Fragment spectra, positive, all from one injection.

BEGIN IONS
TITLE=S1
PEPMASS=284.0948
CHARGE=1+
81.0697 56 C6H9+
89.0596 63 C4H9O2+ loss of C9H9NO2S
129.0139 51
134.0960 70 C9H12N+ loss of C4H6O4S
220.0797 439 C12H14NOS+ loss of CH2O2 + H2O
221.9304 52
266.0834 467 C13H16NO3S+ loss of H2O
284.0943 999 C13H18NO4S+ precursor
END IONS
Best formula C13H17NO4S as [M+H]+; not identified further. Elutes at 1.9 min.

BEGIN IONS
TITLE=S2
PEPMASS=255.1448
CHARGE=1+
70.0654 140 C4H8N+ loss of C7H11N3O3
167.1176 79 C9H15N2O+ loss of C2H4N2O2
195.1128 999 C10H15N2O2+ loss of CH4N2O
196.0968 43 C10H14NO3+ loss of CH5N3
196.1162 59
204.9339 43
213.9227 70
232.9284 85
238.1185 766 C11H16N3O3+ loss of NH3
239.1216 53
END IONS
C11H19N4O3+; most likely C11H18N4O3 as [M+H]+. No structure assigned. Confidence 0.79. Elutes at 0.5 min.
Structure candidates for C11H18N4O3 [M+H]+, most likely first: NC(=O)NCCCC1NC(=O)C2CCCN2C1=O (in silico): 0.20; something else: 0.80

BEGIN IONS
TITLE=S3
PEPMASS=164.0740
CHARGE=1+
56.0499 618 C3H6N+ loss of C3H8O2S
61.0111 243 C2H5S+ loss of C4H9NO2
69.0338 220 C4H5O+ loss of C2H9NOS
84.9598 161
104.0528 999 C4H10NS+ loss of C2H4O2
116.0705 167 C5H10NO2+ loss of CH4S
116.9659 242
139.9821 493
140.0297 198
147.0474 480 C6H11O2S+ loss of NH3
END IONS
Ion formula C6H14NO2S+; adduct and structure open. Class: Carboxylic acids and derivatives. Confidence 1.00. Elutes at 0.5 min.

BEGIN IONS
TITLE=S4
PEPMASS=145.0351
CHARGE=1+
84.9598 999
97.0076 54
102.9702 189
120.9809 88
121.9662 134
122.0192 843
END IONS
No annotation. Elutes at 1.8 min.

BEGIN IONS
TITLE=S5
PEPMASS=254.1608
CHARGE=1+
120.0808 110 C8H10N+ loss of C3H10N4O2
137.0458 191 C5H5N4O+ loss of C6H15NO
138.0491 45
139.0501 57
167.1174 68 C9H15N2O+ loss of C2H5N3O
194.1285 108 C10H16N3O+ loss of CH4N2O
195.1128 999 C10H15N2O2+ loss of CH5N3
196.1162 47
213.9226 120
254.1609 918 C11H20N5O2+ precursor
END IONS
Ion formula C11H20N5O2+; adduct and structure open. Class: Carboxylic acids and derivatives. Confidence 1.00. Elutes at 0.4 min.

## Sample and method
Organism or sample type: Mus musculus
MS platform: Q Exactive
Preparation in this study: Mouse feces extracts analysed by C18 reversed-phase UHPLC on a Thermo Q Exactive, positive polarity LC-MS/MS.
Genotype: wild type
Medium: high-fat diet
Material: feces
Data set: SEED - Fpr1
Repository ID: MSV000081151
